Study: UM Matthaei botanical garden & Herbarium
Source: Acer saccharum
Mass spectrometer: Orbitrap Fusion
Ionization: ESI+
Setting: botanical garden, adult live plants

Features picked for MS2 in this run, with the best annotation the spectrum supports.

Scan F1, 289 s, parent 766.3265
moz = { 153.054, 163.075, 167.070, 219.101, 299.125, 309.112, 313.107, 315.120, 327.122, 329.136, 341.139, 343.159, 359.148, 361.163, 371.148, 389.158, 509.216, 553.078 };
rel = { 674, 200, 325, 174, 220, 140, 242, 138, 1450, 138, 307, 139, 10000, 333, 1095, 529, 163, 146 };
C37H52NO16+; most likely C37H48O16 as [M+NH4]+. No structure assigned. Likely class: 2-arylbenzofuran flavonoids.
Peak assignments: 389.158: C21H25O7+; 371.148: C21H23O6+; 359.148: C20H23O6+; 327.122: C19H19O5+; 153.054: C8H9O3+

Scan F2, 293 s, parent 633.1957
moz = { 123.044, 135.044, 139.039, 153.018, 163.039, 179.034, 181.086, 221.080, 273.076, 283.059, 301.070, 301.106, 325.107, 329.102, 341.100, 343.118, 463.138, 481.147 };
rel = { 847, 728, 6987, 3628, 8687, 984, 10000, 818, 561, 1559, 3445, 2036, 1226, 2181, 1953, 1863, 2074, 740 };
C34H33O12+; most likely C34H32O12 as [M+H]+. No structure assigned.
Peak assignments: 481.147: C26H25O9+; 463.138: C26H23O8+; 343.118: C19H19O6+; 341.100: C19H17O6+; 329.102: C18H17O6+; 325.107: C19H17O5+; 301.106: C17H17O5+; 301.070: C16H13O6+; 283.059: C16H11O5+; 273.076: C15H13O5+; 221.080: C12H13O4+; 181.086: C10H13O3+; 179.034: C9H7O4+; 163.039: C9H7O3+; 153.018: C7H5O4+; 139.039: C7H7O3+; 135.044: C8H7O2+; 123.044: C7H7O2+

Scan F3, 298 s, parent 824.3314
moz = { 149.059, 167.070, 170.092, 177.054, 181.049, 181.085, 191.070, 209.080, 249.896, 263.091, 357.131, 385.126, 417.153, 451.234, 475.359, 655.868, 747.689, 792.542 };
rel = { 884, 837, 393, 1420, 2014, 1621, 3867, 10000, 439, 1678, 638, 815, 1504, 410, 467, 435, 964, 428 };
C39H54NO18+; most likely C39H50O18 as [M+NH4]+. No structure assigned. Likely class: Lignan glycosides.
Possible structures for C39H50O18 [M+NH4]+ (probability): COc1cc(C2OCC3C(c4cc(OC)c(OC(CO)C(O)c5cc(OC)c(OC6OC(CO)C(O)C(O)C6O)c(OC)c5)c(OC)c4)OCC23)cc(OC)c1O (9%); COc1cc(C(O)C(CO)Oc2c(OC)cc(C3OCC4C(c5cc(OC)c(OC6OC(CO)C(O)C(O)C6O)c(OC)c5)OCC34)cc2OC)cc(OC)c1O (7%); other (84%)
Peak assignments: 451.234: C24H35O8+; 417.153: C22H25O8+; 385.126: C21H21O7+; 357.131: C20H21O6+; 263.091: C14H15O5+; 209.080: C11H13O4+; 191.070: C11H11O3+; 181.085: C10H13O3+; 181.049: C9H9O4+; 177.054: C10H9O3+; 167.070: C9H11O3+; 149.059: C9H9O2+

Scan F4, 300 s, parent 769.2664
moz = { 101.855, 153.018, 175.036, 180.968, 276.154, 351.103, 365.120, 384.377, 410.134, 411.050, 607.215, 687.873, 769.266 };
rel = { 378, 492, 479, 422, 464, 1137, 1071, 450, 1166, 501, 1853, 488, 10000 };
C37H46NaO16+; most likely C37H46O16 as [M+Na]+. No structure assigned.
Possible structures for C37H46O16 [M+Na]+ (probability): COc1cc(C2OCC3C(c4cc(OC)c(OC(CO)C(O)c5ccc(OC6OC(CO)C(O)C(O)C6O)c(OC)c5)c(OC)c4)OCC23)ccc1O (in silico) (14%); COc1cc(C2OC(c3cc(OC)c(OC(CO)C(O)c4ccc(OC5OC(CO)C(O)C(O)C5O)c(OC)c4)c(OC)c3)C3COCC23)ccc1O (4%); other (82%)
Peak assignments: 769.266: C37H46NaO16+ (precursor); 607.215: C31H36NaO11+; 365.120: C16H22NaO8+; 351.103: C15H20NaO8+; 175.036: C8H8NaO3+; 153.018: C7H5O4+

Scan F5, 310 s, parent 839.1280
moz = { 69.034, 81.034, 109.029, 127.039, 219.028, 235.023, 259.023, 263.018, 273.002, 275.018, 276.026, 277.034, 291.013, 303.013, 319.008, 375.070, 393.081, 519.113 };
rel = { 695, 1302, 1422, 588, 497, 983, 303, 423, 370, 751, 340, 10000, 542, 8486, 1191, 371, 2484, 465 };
Composition C38H31O22+; not identified further. Likely class: Tannins.
Peak assignments: 519.113: C24H23O13+; 393.081: C18H17O10+; 291.013: C13H7O8+; 277.034: C13H9O7+; 275.018: C13H7O7+; 263.018: C12H7O7+; 235.023: C11H7O6+; 219.028: C11H7O5+; 127.039: C6H7O3+; 109.029: C6H5O2+; 81.034: C5H5O+; 69.034: C4H5O+

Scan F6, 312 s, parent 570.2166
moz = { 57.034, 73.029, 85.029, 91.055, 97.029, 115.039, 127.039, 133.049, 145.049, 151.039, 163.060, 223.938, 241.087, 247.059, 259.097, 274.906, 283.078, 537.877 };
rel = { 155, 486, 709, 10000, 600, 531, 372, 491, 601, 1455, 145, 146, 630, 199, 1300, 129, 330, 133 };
C26H36NO13+; most likely C26H32O13 as [M+NH4]+. No structure assigned. Likely class: Benzene and substituted derivatives.
Peak assignments: 259.097: C15H15O4+; 241.087: C15H13O3+; 151.039: C8H7O3+; 145.049: C6H9O4+; 133.049: C5H9O4+; 115.039: C5H7O3+; 97.029: C5H5O2+; 91.055: C7H7+; 85.029: C4H5O2+; 73.029: C3H5O2+

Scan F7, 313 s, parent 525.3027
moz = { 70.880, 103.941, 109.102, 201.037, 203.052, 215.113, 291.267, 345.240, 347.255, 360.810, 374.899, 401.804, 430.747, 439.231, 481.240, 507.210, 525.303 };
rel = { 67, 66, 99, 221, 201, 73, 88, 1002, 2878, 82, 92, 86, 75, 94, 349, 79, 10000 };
C26H46NaO9+; most likely C26H46O9 as [M+Na]+. No structure assigned.
Peak assignments: 525.303: C26H46NaO9+ (precursor); 481.240: C23H38NaO9+; 347.255: C20H36NaO3+; 345.240: C20H34NaO3+; 203.052: C6H12NaO6+; 201.037: C6H10NaO6+

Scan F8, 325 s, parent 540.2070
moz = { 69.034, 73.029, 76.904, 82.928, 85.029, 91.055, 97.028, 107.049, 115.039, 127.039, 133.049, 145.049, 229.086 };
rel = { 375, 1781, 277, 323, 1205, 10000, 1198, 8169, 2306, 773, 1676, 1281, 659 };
C25H34NO12+; most likely C25H30O12 as [M+NH4]+. No structure assigned.
Peak assignments: 229.086: C14H13O3+; 145.049: C6H9O4+; 133.049: C5H9O4+; 127.039: C6H7O3+; 115.039: C5H7O3+; 107.049: C7H7O+; 97.028: C5H5O2+; 91.055: C7H7+; 85.029: C4H5O2+; 73.029: C3H5O2+

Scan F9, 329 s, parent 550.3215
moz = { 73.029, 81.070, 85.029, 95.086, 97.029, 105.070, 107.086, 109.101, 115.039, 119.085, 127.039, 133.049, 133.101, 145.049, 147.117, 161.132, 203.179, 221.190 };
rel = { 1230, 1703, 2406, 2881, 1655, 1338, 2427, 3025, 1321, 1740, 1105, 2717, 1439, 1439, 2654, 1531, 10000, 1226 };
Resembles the [M+NH4]+ spectrum of a known compound (CC(O)C=CC1C(C)CC(OC2OC(COC3OCC(O)(CO)C3O)C(O)C(O)C2O)CC1(C)C, m/z 524.3065); the precursor differs by +C2H2. Likely C26H44O11, observed as [M+NH4]+. The scaffold is a hypothesis.
Peak assignments: 221.190: C15H25O+; 203.179: C15H23+; 161.132: C12H17+; 147.117: C11H15+; 145.049: C6H9O4+; 133.101: C10H13+; 133.049: C5H9O4+; 127.039: C6H7O3+; 119.085: C9H11+; 115.039: C5H7O3+; 109.101: C8H13+; 107.086: C8H11+; 105.070: C8H9+; 97.029: C5H5O2+; 95.086: C7H11+; 85.029: C4H5O2+; 81.070: C6H9+

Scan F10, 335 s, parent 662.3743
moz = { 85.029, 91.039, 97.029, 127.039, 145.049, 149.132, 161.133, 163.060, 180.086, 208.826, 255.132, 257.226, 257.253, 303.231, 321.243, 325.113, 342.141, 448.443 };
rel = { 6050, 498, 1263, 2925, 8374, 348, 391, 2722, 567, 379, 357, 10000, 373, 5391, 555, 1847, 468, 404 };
C32H56NO13+; most likely C32H52O13 as [M+NH4]+. No structure assigned. Likely class: Prenol lipids.
Peak assignments: 342.141: C12H24NO10+; 325.113: C12H21O10+; 321.243: C20H33O3+; 303.231: C20H31O2+; 257.226: C19H29+; 180.086: C6H14NO5+; 163.060: C6H11O5+; 145.049: C6H9O4+; 127.039: C6H7O3+; 97.029: C5H5O2+; 91.039: C3H7O3+; 85.029: C4H5O2+

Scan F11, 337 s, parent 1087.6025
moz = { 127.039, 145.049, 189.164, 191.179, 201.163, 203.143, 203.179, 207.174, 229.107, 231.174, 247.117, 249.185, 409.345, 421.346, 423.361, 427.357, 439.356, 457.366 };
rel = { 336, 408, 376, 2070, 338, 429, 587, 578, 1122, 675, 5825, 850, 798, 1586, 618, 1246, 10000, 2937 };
Unassigned.

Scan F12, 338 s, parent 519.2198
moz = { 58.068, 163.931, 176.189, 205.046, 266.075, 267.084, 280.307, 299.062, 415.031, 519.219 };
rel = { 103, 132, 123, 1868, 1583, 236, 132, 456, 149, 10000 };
Not annotated.

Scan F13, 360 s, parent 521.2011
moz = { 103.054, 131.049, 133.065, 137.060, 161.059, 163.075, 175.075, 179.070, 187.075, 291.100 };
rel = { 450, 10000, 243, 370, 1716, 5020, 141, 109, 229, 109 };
Composition C26H33O11+; not identified further.
Peak assignments: 163.075: C10H11O2+; 161.059: C10H9O2+; 131.049: C9H7O+; 103.054: C8H7+

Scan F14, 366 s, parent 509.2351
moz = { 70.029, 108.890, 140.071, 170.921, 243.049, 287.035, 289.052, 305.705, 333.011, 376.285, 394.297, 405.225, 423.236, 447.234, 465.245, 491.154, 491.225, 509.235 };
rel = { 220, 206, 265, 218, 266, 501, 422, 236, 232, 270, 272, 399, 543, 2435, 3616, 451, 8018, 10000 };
C24H38NaO10+; most likely C24H38O10 as [M+Na]+. No structure assigned.
Peak assignments: 509.235: C24H38NaO10+ (precursor); 491.225: C24H36NaO9+; 465.245: C23H38NaO8+; 447.234: C23H36NaO7+; 423.236: C21H36NaO7+; 289.052: C9H14NaO9+

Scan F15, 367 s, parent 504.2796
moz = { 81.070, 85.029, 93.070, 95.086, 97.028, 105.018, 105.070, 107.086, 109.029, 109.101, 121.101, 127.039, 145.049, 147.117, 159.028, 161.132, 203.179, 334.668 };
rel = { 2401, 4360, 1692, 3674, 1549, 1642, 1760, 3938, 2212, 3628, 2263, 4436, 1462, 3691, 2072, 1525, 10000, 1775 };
C24H42NO10+; most likely C24H38O10 as [M+NH4]+. No structure assigned. Likely class: Prenol lipids.
Peak assignments: 203.179: C15H23+; 161.132: C12H17+; 159.028: C6H7O5+; 147.117: C11H15+; 145.049: C6H9O4+; 127.039: C6H7O3+; 121.101: C9H13+; 109.101: C8H13+; 109.029: C6H5O2+; 107.086: C8H11+; 105.070: C8H9+; 105.018: C3H5O4+; 97.028: C5H5O2+; 95.086: C7H11+; 93.070: C7H9+; 85.029: C4H5O2+; 81.070: C6H9+

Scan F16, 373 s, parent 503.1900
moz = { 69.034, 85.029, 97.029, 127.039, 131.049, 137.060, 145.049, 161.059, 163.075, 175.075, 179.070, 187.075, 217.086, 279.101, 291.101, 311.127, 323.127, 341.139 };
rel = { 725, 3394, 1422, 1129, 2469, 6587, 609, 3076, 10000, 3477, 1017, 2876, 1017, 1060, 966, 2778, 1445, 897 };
Composition C26H31O10+; not identified further.
Peak assignments: 341.139: C20H21O5+; 323.127: C20H19O4+; 311.127: C19H19O4+; 291.101: C19H15O3+; 279.101: C18H15O3+; 217.086: C13H13O3+; 187.075: C12H11O2+; 179.070: C10H11O3+; 175.075: C11H11O2+; 163.075: C10H11O2+; 161.059: C10H9O2+; 145.049: C6H9O4+; 137.060: C8H9O2+; 131.049: C9H7O+; 127.039: C6H7O3+; 97.029: C5H5O2+; 85.029: C4H5O2+; 69.034: C4H5O+

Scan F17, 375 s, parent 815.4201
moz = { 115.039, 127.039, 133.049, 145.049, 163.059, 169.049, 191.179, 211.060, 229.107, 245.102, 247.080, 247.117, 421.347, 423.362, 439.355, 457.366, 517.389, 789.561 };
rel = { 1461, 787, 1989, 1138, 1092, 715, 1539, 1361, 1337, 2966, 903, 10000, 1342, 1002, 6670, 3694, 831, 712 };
No confident match or formula.

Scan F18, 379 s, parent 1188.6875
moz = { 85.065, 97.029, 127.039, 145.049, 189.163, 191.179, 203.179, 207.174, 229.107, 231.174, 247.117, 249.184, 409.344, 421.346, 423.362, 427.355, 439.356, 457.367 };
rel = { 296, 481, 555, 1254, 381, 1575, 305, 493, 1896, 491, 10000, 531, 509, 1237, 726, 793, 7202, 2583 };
No confident match or formula.

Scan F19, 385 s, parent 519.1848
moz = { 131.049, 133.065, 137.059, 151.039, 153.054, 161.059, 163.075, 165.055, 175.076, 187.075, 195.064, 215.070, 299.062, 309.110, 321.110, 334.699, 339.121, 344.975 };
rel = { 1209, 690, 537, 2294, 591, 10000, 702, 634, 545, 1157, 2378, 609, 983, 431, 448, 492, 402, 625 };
Composition C26H31O11+; not identified further.
Peak assignments: 339.121: C20H19O5+; 299.062: C9H15O11+; 215.070: C13H11O3+; 195.064: C10H11O4+; 187.075: C12H11O2+; 175.076: C11H11O2+; 165.055: C9H9O3+; 163.075: C10H11O2+; 161.059: C10H9O2+; 153.054: C8H9O3+; 151.039: C8H7O3+; 137.059: C8H9O2+; 133.065: C9H9O+; 131.049: C9H7O+

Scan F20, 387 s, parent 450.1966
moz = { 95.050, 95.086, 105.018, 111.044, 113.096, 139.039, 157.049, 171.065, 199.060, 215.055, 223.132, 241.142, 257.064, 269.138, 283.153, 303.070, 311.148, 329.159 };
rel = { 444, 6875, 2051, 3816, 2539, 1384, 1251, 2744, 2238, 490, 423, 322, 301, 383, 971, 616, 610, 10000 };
Ion C19H32NO11+; neutral C19H28O11, RDBE 6; structure open.
Peak assignments: 329.159: C16H25O7+; 311.148: C16H23O6+; 303.070: C12H15O9+; 283.153: C15H23O5+; 223.132: C13H19O3+; 215.055: C9H11O6+; 199.060: C9H11O5+; 171.065: C8H11O4+; 157.049: C7H9O4+; 139.039: C7H7O3+; 113.096: C7H13O+; 111.044: C6H7O2+; 105.018: C3H5O4+; 95.086: C7H11+; 95.050: C6H7O+

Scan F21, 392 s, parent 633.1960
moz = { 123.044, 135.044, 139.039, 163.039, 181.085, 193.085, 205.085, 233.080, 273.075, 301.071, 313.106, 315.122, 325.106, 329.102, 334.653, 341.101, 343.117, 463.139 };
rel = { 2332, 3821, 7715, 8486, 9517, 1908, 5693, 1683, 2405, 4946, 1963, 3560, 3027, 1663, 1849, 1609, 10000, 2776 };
C34H33O12+; most likely C34H32O12 as [M+H]+. No structure assigned.
Peak assignments: 463.139: C26H23O8+; 343.117: C19H19O6+; 341.101: C19H17O6+; 329.102: C18H17O6+; 325.106: C19H17O5+; 315.122: C18H19O5+; 313.106: C18H17O5+; 301.071: C16H13O6+; 273.075: C15H13O5+; 233.080: C13H13O4+; 205.085: C12H13O3+; 193.085: C11H13O3+; 181.085: C10H13O3+; 163.039: C9H7O3+; 139.039: C7H7O3+; 135.044: C8H7O2+; 123.044: C7H7O2+

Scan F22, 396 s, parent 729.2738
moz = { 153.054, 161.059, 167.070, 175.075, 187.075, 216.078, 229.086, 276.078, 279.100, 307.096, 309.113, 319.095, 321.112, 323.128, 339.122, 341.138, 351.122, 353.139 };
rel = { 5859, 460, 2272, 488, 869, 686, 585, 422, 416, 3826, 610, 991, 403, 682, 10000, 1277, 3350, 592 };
Composition C37H45O15+; not identified further.
Peak assignments: 353.139: C21H21O5+; 351.122: C21H19O5+; 341.138: C20H21O5+; 339.122: C20H19O5+; 323.128: C20H19O4+; 321.112: C20H17O4+; 319.095: C20H15O4+; 309.113: C19H17O4+; 307.096: C19H15O4+; 279.100: C18H15O3+; 229.086: C14H13O3+; 187.075: C12H11O2+; 175.075: C11H11O2+; 167.070: C9H11O3+; 161.059: C10H9O2+; 153.054: C8H9O3+

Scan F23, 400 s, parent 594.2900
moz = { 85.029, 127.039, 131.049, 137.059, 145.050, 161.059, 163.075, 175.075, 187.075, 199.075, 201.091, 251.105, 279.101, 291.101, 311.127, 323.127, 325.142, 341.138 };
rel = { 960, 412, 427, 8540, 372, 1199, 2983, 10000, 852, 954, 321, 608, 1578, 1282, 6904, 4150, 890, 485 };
C30H44NO11+; most likely C30H40O11 as [M+NH4]+. No structure assigned. Likely class: 2-arylbenzofuran flavonoids.
Possible structures for C30H40O11 [M+NH4]+ (probability): CCCCOCC=Cc1cc(OC)c2c(c1)C(CO)C(c1ccc(OC3OC(CO)C(O)C(O)C3O)c(OC)c1)O2 (in silico) (12%); other (88%)
Peak assignments: 341.138: C20H21O5+; 325.142: C20H21O4+; 323.127: C20H19O4+; 311.127: C19H19O4+; 291.101: C19H15O3+; 279.101: C18H15O3+; 251.105: C17H15O2+; 199.075: C13H11O2+; 187.075: C12H11O2+; 175.075: C11H11O2+; 163.075: C10H11O2+; 161.059: C10H9O2+; 137.059: C8H9O2+; 131.049: C9H7O+; 127.039: C6H7O3+; 85.029: C4H5O2+

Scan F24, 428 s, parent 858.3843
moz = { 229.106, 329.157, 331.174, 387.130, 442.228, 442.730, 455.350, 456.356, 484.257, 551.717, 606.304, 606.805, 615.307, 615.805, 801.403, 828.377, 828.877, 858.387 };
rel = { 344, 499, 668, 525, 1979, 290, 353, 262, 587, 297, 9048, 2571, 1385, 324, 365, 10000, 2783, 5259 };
Not annotated.

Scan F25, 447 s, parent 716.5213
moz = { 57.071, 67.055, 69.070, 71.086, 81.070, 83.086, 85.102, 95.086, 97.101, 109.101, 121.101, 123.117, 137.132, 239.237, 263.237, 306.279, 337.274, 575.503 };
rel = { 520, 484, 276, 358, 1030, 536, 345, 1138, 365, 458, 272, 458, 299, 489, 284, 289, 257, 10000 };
Fragments are those of a phosphatidylethanolamine. Mass fits PE 34:2, C39H74NO8P, as [M+H]+.
Peak assignments: 575.503: C37H67O4+; 239.237: C16H31O+; 123.117: C9H15+; 109.101: C8H13+; 95.086: C7H11+; 83.086: C6H11+; 81.070: C6H9+; 67.055: C5H7+; 57.071: C4H9+

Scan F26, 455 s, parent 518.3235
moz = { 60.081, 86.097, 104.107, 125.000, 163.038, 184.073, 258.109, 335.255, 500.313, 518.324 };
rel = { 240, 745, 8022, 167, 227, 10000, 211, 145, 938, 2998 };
[M+H]+ of LPC 18:3, C26H48NO7P (rule-based lipid annotation). The chain is known only by its carbons and double bonds.
Peak assignments: 518.324: C26H49NO7P+ (precursor); 500.313: C26H47NO6P+; 184.073: C5H15NO4P+; 104.107: C5H14NO+; 86.097: C5H12N+

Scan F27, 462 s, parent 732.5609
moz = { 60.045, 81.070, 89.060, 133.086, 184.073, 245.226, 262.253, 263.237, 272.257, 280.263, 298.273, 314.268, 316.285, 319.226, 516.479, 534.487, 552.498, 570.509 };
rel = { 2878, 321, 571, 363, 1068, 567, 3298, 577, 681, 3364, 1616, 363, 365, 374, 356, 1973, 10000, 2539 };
C40H78NO10+; most likely C40H77NO10 as [M+H]+. No structure assigned. Likely class: Sphingolipids.
Peak assignments: 570.509: C34H68NO5+; 552.498: C34H66NO4+; 534.487: C34H64NO3+; 298.273: C18H36NO2+; 280.263: C18H34NO+; 272.257: C16H34NO2+; 263.237: C18H31O+; 262.253: C18H32N+; 245.226: C18H29+; 184.073: C9H12O4+•; 60.045: C2H6NO+

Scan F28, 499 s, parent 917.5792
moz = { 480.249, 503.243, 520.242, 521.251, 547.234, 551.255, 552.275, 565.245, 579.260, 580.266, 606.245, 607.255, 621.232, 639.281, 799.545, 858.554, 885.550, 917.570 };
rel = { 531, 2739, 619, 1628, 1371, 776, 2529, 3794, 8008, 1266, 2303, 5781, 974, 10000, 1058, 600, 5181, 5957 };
No confident match or formula.

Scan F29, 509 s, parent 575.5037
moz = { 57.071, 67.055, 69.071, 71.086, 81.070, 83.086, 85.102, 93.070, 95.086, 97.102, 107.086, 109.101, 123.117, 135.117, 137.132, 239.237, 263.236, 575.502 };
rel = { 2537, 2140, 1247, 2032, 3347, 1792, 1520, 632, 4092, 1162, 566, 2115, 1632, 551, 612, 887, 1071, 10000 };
Composition C37H67O4+; not identified further. Likely class: Glycerolipids.
Peak assignments: 575.502: C37H67O4+ (precursor); 263.236: C18H31O+; 239.237: C16H31O+; 137.132: C10H17+; 135.117: C10H15+; 123.117: C9H15+; 109.101: C8H13+; 107.086: C8H11+; 97.102: C7H13+; 95.086: C7H11+; 93.070: C7H9+; 85.102: C6H13+; 83.086: C6H11+; 81.070: C6H9+; 71.086: C5H11+; 69.071: C5H9+; 67.055: C5H7+; 57.071: C4H9+

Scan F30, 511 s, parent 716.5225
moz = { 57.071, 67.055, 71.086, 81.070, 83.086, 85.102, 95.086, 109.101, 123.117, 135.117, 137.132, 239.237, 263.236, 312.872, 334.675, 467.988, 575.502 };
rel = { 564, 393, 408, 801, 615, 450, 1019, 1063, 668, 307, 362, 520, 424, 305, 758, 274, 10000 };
Lipid: PE 34:2 (C39H74NO8P, [M+H]+).
Peak assignments: 575.502: C37H67O4+; 263.236: C18H31O+; 239.237: C16H31O+; 123.117: C9H15+; 109.101: C8H13+; 95.086: C7H11+; 85.102: C6H13+; 83.086: C6H11+; 81.070: C6H9+; 71.086: C5H11+; 57.071: C4H9+
